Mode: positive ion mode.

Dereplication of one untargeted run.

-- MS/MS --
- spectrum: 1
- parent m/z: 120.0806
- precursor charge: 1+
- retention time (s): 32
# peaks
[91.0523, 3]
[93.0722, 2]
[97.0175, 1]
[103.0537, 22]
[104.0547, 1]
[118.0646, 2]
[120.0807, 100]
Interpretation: Composition C8H10N+; not identified further.
Fragment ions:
- 120.0807 precursor
- 103.0537 C8H7+ (loss of NH3)

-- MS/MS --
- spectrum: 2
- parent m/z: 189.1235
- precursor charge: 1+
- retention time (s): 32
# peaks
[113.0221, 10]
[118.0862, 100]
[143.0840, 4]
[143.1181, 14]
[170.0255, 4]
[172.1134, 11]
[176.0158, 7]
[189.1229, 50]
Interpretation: Likely formula C8H16N2O3 ([M+H]+, ion C8H17N2O3+).
Ranked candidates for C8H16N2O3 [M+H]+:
- CCCC(NC(=O)C(C)N)C(=O)O: 0.11
- Ala-Val, CC(N)C(=O)NC(C(=O)O)C(C)C: 0.09
- other: 0.80
Fragment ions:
- 189.1229 precursor
- 143.1181 C7H15N2O+ (loss of CH2O2)
- 118.0862 C5H12NO2+ (loss of C3H5NO)

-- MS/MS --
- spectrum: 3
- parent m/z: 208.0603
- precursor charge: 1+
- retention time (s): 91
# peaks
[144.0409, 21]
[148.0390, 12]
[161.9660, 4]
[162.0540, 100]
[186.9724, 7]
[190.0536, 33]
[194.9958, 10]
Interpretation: Likely formula C10H9NO4 ([M+H]+, ion C10H10NO4+).
Ranked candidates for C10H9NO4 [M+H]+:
- 2-(6-hydroxy-2-oxo-1,3-dihydroindol-3-yl)acetic acid, O=C(O)CC1C(=O)Nc2cc(O)ccc21: 0.08
- 2-(7-hydroxy-2-oxo-1,3-dihydroindol-3-yl)acetic acid, O=C(O)CC1C(=O)Nc2c(O)cccc21: 0.07
- 2-(5-hydroxy-2-oxo-1,3-dihydroindol-3-yl)acetic acid, O=C(O)CC1C(=O)Nc2ccc(O)cc21 (in silico): 0.05
- other: 0.80
Fragment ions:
- 162.0540 C9H8NO2+ (loss of CH2O2)
- 148.0390 C8H6NO2+ (loss of C2H4O2)

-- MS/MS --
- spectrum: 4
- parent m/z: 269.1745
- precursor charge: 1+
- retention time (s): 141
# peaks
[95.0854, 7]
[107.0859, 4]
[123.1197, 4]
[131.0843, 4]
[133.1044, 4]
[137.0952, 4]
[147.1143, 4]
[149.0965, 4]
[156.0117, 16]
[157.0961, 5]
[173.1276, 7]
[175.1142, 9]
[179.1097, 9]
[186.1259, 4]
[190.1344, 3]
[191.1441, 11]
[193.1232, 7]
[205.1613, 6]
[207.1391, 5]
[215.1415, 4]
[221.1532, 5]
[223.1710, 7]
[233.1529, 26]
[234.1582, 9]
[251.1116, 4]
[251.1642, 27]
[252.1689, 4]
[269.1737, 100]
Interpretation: Composition C15H25O4+; not identified further.
Fragment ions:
- 269.1737 precursor
- 251.1642 C15H23O3+ (loss of H2O)
- 233.1529 C15H21O2+ (loss of 2 H2O)
- 221.1532 C14H21O2+ (loss of CH4O2)
- 215.1415 C15H19O+ (loss of 3 H2O)
- 207.1391 C13H19O2+ (loss of C2H6O2)
- 193.1232 C12H17O2+ (loss of C3H8O2)
- 191.1441 C13H19O+ (loss of C2H6O3)
- 190.1344 C13H18O+•
- 149.0965 C10H13O+
- 137.0952 C9H13O+
- 131.0843 C10H11+
- 107.0859 C8H11+
- 95.0854 C7H11+

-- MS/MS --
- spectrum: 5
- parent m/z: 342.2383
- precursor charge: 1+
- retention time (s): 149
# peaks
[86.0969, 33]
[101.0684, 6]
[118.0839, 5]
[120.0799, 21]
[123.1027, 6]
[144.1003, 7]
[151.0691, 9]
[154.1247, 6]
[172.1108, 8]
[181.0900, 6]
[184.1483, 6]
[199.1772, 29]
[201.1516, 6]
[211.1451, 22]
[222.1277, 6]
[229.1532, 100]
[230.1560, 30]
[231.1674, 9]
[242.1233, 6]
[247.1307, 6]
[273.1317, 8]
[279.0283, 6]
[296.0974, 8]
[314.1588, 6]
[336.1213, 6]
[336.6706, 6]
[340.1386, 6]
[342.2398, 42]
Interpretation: Likely formula C17H31N3O4 ([M+H]+, ion C17H32N3O4+).
Ranked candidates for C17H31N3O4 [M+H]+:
- diprotin A, CCC(C)C(N)C(=O)N1CCCC1C(=O)NC(C(=O)O)C(C)CC: 0.30
- Ile-Pro-Leu, CCC(C)C(N)C(=O)N1CCCC1C(=O)NC(CC(C)C)C(=O)O: 0.05
- Leu-Pro-Ile, CCC(C)C(NC(=O)C1CCCN1C(=O)C(N)CC(C)C)C(=O)O: 0.05
- Ile-Leu-Pro, CCC(C)C(N)C(=O)NC(CC(C)C)C(=O)N1CCCC1C(=O)O: 0.03
- other: 0.57
Fragment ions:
- 342.2398 precursor
- 229.1532 C11H21N2O3+
- 211.1451 C11H19N2O2+
- 172.1108 C12H14N+
- 120.0799 C8H10N+
- 86.0969 C5H12N+

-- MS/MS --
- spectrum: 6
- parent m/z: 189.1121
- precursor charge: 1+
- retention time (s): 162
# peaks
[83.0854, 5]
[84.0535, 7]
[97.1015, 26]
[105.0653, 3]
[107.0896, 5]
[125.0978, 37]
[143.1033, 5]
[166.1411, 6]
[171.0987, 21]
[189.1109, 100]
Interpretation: [M+H]+, C9H16O4, O=C(O)CCCCCCCC(=O)O, Azelaic acid [level 2] In shorthand, FA 9:1;O2.
Fragment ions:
- 189.1109 precursor
- 97.1015 C7H13+ (loss of C2H4O4)
- 83.0854 C6H11+

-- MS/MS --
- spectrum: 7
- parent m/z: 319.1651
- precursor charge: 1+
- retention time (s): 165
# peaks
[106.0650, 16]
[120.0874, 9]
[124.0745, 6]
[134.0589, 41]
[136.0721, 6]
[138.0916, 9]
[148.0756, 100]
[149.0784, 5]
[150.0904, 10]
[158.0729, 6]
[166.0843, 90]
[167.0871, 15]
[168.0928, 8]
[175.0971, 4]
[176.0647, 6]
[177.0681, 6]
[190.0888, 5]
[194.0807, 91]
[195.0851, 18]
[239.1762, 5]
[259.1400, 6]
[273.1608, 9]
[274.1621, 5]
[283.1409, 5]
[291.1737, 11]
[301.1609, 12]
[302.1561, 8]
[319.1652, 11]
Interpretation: Likely formula C17H22N2O4 ([M+H]+, ion C17H23N2O4+).
Fragment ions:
- 319.1652 precursor
- 273.1608 C16H21N2O2+ (loss of CH2O2)
- 194.0807 C10H12NO3+
- 175.0971 C8H15O4+
- 150.0904 C9H12NO+
- 148.0756 C9H10NO+
- 138.0916 C8H12NO+
- 134.0589 C8H8NO+
- 124.0745 C7H10NO+
- 106.0650 C7H8N+

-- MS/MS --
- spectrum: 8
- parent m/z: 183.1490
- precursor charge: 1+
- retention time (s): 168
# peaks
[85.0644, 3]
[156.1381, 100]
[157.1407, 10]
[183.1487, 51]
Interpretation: Likely formula C10H18N2O ([M+H]+, ion C10H19N2O+).
Fragment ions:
- 183.1487 precursor
- 156.1381 C9H18NO+ (loss of HCN)

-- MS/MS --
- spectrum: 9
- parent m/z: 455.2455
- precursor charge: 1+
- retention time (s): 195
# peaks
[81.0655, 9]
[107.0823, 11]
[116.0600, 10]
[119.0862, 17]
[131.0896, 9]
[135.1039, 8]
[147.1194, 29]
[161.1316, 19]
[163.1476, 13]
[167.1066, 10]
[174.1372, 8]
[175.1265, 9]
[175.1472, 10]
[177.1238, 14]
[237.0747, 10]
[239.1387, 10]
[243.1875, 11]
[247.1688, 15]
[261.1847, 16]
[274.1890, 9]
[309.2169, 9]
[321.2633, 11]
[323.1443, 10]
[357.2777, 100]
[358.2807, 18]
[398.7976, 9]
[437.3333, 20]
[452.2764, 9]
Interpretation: Composition C24H39O6S+; not identified further. Class: Steroids and steroid derivatives.
Ranked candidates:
- CC(CCC(=O)O)C1CCC2C3CC=C4CC(OS(=O)(=O)O)CCC4(C)C3CCC12C as [M+H]+: 0.21
- Chenodeoxycholic acid sulfate, CC(CCC(=O)O)C1CCC2C3C(OS(=O)(=O)O)CC4CC(O)CCC4(C)C3CCC12C as [M+H-H2O]+: 0.08
- other: 0.71
Fragment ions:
- 357.2777 C24H37O2+ (loss of H2O4S)
- 323.1443 C21H23OS+
- 261.1847 C17H25O2+
- 247.1688 C16H23O2+
- 237.0747 C12H13O5+
- 175.1472 C13H19+
- 167.1066 C10H15O2+
- 163.1476 C12H19+
- 161.1316 C12H17+
- 147.1194 C8H19S+
- 131.0896 C7H15S+
- 119.0862 C9H11+

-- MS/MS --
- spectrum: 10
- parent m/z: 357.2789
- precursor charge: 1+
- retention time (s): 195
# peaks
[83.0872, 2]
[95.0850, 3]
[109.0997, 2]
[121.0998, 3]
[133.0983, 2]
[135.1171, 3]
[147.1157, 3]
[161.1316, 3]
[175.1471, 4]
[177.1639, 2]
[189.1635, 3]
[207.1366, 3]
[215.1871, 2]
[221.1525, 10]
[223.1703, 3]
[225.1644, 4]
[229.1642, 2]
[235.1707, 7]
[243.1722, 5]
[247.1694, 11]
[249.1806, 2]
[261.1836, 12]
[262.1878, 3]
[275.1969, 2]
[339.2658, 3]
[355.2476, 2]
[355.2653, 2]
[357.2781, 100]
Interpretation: Composition C24H37O2+; not identified further.
Fragment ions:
- 357.2781 precursor
- 339.2658 C24H35O+ (loss of H2O)
- 261.1836 C17H25O2+ (loss of C7H12)
- 247.1694 C16H23O2+
- 225.1644 C17H21+
- 223.1703 C14H23O2+
- 221.1525 C14H21O2+
- 207.1366 C13H19O2+
- 189.1635 C14H21+
- 177.1639 C13H21+
- 175.1471 C13H19+
- 161.1316 C12H17+
- 147.1157 C11H15+
- 135.1171 C10H15+
- 95.0850 C7H11+

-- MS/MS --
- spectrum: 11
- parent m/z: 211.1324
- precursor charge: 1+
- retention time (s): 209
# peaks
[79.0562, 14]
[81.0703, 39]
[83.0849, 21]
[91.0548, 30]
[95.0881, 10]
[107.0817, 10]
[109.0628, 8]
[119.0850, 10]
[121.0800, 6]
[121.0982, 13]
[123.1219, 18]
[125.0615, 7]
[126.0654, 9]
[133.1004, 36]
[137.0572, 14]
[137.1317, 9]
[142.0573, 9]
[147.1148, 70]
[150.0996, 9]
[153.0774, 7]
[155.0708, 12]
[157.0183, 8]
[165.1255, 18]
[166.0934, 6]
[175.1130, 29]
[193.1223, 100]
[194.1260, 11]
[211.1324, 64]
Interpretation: Composition C12H19O3+; not identified further.
Fragment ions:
- 211.1324 precursor
- 193.1223 C12H17O2+ (loss of H2O)
- 155.0708 C8H11O3+ (loss of C4H8)
- 137.1317 C10H17+ (loss of C2H2O3)
- 133.1004 C10H13+ (loss of C2H6O3)
- 119.0850 C9H11+ (loss of C3H8O3)
- 91.0548 C7H7+
- 83.0849 C6H11+
- 81.0703 C6H9+

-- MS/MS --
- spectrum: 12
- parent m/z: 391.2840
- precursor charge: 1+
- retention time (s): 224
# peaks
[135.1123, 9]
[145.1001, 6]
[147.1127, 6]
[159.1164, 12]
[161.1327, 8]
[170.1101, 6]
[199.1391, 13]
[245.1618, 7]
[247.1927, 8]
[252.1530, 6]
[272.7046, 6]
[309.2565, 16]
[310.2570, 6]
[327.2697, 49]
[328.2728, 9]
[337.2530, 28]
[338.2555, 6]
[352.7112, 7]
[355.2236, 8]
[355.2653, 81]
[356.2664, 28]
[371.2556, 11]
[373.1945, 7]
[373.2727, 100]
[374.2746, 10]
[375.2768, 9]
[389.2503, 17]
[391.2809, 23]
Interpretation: Composition C24H39O4+; not identified further.
Fragment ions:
- 391.2809 precursor
- 373.2727 C24H37O3+ (loss of H2O)
- 355.2653 C24H35O2+ (loss of 2 H2O)
- 337.2530 C24H33O+ (loss of 3 H2O)
- 327.2697 C23H35O+ (loss of CH2O2 + H2O)
- 309.2565 C23H33+ (loss of CH6O4)
- 161.1327 C12H17+
- 159.1164 C12H15+
- 145.1001 C11H13+

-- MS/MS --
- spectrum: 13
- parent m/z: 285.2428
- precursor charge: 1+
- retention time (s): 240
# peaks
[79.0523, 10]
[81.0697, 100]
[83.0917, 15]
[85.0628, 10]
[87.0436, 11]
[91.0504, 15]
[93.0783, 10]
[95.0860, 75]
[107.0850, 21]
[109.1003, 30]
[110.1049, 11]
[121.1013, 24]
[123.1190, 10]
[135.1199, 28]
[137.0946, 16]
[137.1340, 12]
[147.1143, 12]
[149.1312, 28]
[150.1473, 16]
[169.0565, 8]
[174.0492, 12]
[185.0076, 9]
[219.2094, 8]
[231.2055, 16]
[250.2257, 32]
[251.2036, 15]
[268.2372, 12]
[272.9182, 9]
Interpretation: Composition C17H33O3+; not identified further.
Fragment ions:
- 219.2094 C16H27+ (loss of CH6O3)
- 121.1013 C9H13+
- 109.1003 C8H13+
- 107.0850 C8H11+
- 95.0860 C7H11+
- 87.0436 C4H7O2+
- 81.0697 C6H9+

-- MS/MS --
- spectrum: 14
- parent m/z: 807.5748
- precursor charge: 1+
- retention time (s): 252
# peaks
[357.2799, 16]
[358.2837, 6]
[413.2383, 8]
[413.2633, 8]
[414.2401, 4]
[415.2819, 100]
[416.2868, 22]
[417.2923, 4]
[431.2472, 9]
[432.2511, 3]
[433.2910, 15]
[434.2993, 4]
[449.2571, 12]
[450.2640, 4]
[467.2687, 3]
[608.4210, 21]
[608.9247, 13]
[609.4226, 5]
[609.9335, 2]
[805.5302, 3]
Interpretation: Composition C48H80NaO8+; not identified further. Class: Steroids and steroid derivatives.
Fragment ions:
- 413.2633 C24H38NaO4+
- 357.2799 C24H37O2+

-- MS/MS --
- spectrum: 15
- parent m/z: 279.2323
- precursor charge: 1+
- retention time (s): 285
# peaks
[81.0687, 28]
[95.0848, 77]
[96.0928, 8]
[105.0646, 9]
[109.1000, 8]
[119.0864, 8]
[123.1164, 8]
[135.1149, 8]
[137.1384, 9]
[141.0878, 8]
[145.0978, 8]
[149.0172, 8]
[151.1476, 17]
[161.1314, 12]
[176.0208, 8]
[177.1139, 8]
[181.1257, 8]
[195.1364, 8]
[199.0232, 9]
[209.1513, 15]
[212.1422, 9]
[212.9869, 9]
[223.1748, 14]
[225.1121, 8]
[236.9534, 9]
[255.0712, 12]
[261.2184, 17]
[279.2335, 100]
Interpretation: Composition C18H31O2+; not identified further.
Fragment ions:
- 279.2335 precursor
- 195.1364 C12H19O2+ (loss of C6H12)
- 161.1314 C12H17+
- 151.1476 C11H19+
- 123.1164 C9H15+
- 119.0864 C9H11+
- 109.1000 C8H13+
- 95.0848 C7H11+
- 81.0687 C6H9+

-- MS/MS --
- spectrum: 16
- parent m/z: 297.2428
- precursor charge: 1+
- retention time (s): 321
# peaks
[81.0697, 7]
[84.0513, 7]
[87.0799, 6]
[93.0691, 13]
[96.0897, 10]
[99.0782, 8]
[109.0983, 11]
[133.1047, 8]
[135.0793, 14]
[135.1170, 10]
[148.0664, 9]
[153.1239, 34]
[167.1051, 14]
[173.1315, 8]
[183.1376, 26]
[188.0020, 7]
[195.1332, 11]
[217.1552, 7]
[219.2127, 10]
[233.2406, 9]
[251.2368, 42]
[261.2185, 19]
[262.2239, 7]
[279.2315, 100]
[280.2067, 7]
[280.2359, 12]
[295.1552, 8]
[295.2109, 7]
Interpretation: Composition C18H33O3+; not identified further.
Fragment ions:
- 279.2315 C18H31O2+ (loss of H2O)
- 251.2368 C17H31O+ (loss of CH2O2)
- 183.1376 C11H19O2+
- 135.1170 C10H15+
- 135.0793 C9H11O+
- 93.0691 C7H9+
- 87.0799 C5H11O+
- 81.0697 C6H9+

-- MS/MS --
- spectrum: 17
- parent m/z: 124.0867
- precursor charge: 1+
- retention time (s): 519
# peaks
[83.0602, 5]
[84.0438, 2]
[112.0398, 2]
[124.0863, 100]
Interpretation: Composition C6H10N3+; not identified further.
Fragment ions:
- 124.0863 precursor
- 83.0602 C4H7N2+ (loss of C2H3N)
